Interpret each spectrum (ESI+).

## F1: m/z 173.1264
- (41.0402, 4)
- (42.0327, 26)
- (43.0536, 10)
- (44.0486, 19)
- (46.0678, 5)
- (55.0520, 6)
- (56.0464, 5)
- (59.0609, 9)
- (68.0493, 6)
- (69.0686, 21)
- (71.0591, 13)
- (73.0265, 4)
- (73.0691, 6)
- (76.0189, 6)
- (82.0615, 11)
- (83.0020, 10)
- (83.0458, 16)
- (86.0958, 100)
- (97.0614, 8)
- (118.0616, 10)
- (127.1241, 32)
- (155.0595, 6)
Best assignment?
Ion C8H17N2O2+, likely [M+H]+ of C8H16N2O2; structure open. Class: Carboxylic acids and derivatives. tR 3.8 min.
Peak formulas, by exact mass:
- 41.0402 = C3H5+
- 42.0327 = C2H4N+
- 43.0536 = C3H7+
- 44.0486 = C2H6N+
- 55.0520 = C4H7+
- 59.0609 = C2H7N2+
- 68.0493 = C4H6N+
- 69.0686 = C5H9+
- 71.0591 = C3H7N2+
- 86.0958 = C5H12N+
Ranked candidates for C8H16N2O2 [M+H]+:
- CC(N)=NC(CC(C)C)C(=O)O (in silico): 0.15
- something else: 0.85

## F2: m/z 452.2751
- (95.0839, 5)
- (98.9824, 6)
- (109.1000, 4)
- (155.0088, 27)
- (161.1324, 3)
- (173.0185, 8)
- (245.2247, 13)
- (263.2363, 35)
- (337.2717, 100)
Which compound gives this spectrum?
The ion is C21H43NO7P+. Class: Glycerophospholipids. tR 3.8 min.
Peak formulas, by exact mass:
- 95.0839 = C7H11+
- 98.9824 = H4O4P+
- 109.1000 = C8H13+
- 155.0088 = C3H8O5P+
- 173.0185 = C3H10O6P+
- 245.2247 = C18H29+
- 263.2363 = C18H31O+

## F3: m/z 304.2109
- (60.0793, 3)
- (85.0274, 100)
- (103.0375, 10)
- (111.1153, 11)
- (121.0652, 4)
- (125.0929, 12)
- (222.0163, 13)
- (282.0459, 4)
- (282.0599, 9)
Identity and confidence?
acylcarnitine; CAR 8:0;O; C15H29NO5; [M+H]+. tR 3.8 min.
Peak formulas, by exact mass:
- 85.0274 = C4H5O2+
- 103.0375 = C4H7O3+
- 111.1153 = C8H15+

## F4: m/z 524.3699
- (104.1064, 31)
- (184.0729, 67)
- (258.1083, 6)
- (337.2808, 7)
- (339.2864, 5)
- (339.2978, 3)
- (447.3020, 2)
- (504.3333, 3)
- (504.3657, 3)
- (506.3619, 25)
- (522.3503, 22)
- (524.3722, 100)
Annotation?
LPC 18:0, C26H54NO7P, [M+H]+; lysophosphatidylcholine by its class-specific fragments. tR 3.7 min.
Peak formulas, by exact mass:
- 104.1064 = C5H14NO+
- 337.2808 = C18H42O3P+
- 339.2864 = C21H39O3+
- 506.3619 = C26H53NO6P+
- 524.3722 = C26H55NO7P+ precursor

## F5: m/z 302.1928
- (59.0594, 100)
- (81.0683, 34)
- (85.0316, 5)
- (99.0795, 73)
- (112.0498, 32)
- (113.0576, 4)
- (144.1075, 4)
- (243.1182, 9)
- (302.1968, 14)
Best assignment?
Not annotated. tR 3.9 min.

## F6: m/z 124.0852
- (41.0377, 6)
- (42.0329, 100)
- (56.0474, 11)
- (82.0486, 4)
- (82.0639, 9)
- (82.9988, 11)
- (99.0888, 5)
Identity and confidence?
Ion C6H10N3+, likely [M+H]+ of C6H9N3; structure open. tR 3.8 min.
Peak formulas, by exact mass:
- 41.0377 = C3H5+
- 42.0329 = C2H4N+
- 56.0474 = C3H6N+
- 82.0639 = C5H8N+
Ranked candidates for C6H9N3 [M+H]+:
- 3,3'-Iminobispropanenitrile, N#CCCNCCC#N: 0.35
- 2,4,6-trimethyl-1,3,5-triazine, Cc1nc(C)nc(C)n1: 0.24
- something else: 0.41

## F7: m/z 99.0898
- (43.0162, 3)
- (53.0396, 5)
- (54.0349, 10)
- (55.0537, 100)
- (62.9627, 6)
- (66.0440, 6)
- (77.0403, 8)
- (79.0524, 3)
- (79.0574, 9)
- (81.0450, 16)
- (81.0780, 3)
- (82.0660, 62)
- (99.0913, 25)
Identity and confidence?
The ion is C5H11N2+. Class: Organonitrogen compounds. tR 3.8 min.
Peak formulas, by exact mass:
- 53.0396 = C4H5+
- 54.0349 = C3H4N+
- 55.0537 = C4H7+
- 82.0660 = C5H8N+
- 99.0913 = C5H11N2+ precursor
Ranked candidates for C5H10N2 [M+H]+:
- 5-aminopentanenitrile, N#CCCCCN: 0.44
- something else: 0.56

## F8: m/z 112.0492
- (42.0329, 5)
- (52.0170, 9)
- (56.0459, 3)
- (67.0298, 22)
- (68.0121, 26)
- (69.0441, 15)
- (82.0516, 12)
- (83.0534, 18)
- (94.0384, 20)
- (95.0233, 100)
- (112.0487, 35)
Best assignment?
C4H5N3O, seen as [M+H]+. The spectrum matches Cytosine, O=c1nccc(N)[nH]1 (MSI level 2). (Diazines). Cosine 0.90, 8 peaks. tR 3.8 min.
Peak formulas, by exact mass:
- 42.0329 = C2H4N+
- 52.0170 = C3H2N+
- 67.0298 = C3H3N2+
- 68.0121 = C3H2NO+
- 69.0441 = C3H5N2+
- 94.0384 = C4H4N3+
- 95.0233 = C4H3N2O+
- 112.0487 = C4H6N3O+ precursor

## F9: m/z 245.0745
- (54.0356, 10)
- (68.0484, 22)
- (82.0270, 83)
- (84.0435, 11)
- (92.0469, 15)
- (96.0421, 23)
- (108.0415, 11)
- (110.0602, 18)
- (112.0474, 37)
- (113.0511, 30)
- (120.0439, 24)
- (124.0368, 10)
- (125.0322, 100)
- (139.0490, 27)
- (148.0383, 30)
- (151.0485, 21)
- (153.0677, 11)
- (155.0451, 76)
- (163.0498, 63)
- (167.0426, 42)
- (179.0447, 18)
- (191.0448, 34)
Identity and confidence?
Formula C9H12N2O6, ion [M+H]+. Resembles Pseudouridine (O=c1[nH]cc(C2OC(CO)C(O)C2O)c(=O)[nH]1) but not peak for peak; possibly an isomer. Belongs to Nucleosides, nucleotides, and analogues > Nucleoside and nucleotide analogues. tR 3.9 min.
Peak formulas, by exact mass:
- 68.0484 = C4H6N+
- 82.0270 = C4H4NO+
- 84.0435 = C4H6NO+
- 96.0421 = C5H6NO+
- 110.0602 = C6H8NO+
- 120.0439 = C7H6NO+
- 124.0368 = C6H6NO2+
- 125.0322 = C5H5N2O2+
- 139.0490 = C6H7N2O2+
- 148.0383 = C8H6NO2+
- 151.0485 = C7H7N2O2+
- 155.0451 = C6H7N2O3+
- 163.0498 = C8H7N2O2+
- 167.0426 = C7H7N2O3+
- 179.0447 = C8H7N2O3+
- 191.0448 = C9H7N2O3+

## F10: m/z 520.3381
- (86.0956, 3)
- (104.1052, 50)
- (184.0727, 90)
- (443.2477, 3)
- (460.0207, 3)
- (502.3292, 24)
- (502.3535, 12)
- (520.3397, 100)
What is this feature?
LPC 18:2, C26H50NO7P, [M+H]+; lysophosphatidylcholine by its class-specific fragments. The chain is known only by its carbons and double bonds. tR 3.8 min.
Peak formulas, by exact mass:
- 104.1052 = C5H14NO+
- 502.3292 = C26H49NO6P+
- 520.3397 = C26H51NO7P+ precursor

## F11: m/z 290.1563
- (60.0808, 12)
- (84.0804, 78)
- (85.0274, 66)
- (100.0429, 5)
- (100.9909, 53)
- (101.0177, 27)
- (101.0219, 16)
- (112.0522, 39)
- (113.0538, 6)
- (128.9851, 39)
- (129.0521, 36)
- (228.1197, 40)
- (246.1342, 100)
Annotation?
acylcarnitine; CAR 6:1;O2; C13H23NO6; [M+H]+. Only the carbons, unsaturation and extra oxygens of the chain are known. tR 3.9 min.
Peak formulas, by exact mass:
- 60.0808 = C3H10N+
- 84.0804 = C5H10N+
- 85.0274 = C4H5O2+
- 101.0219 = C4H5O3+
- 129.0521 = C6H9O3+
- 228.1197 = C11H18NO4+
- 246.1342 = C11H20NO5+

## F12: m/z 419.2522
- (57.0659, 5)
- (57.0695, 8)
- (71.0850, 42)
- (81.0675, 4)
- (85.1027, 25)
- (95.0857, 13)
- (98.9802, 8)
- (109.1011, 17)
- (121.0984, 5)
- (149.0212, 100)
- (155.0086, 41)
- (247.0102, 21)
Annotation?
The ion is C21H40O6P+. Another ion of the same compound would help confirm this. tR 3.8 min.
Peak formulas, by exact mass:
- 57.0695 = C4H9+
- 71.0850 = C5H11+
- 81.0675 = C6H9+
- 95.0857 = C7H11+
- 109.1011 = C8H13+
- 149.0212 = C8H5O3+
- 155.0086 = C3H8O5P+

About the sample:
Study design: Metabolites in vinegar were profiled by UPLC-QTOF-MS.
Preparation in this study: UPLC-QTOF-MS of vinegar, positive mode.
Run type: pooled QC
Method: positive mode UPLC-QTOF
Dataset: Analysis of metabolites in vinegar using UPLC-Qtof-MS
Keywords: vinegar
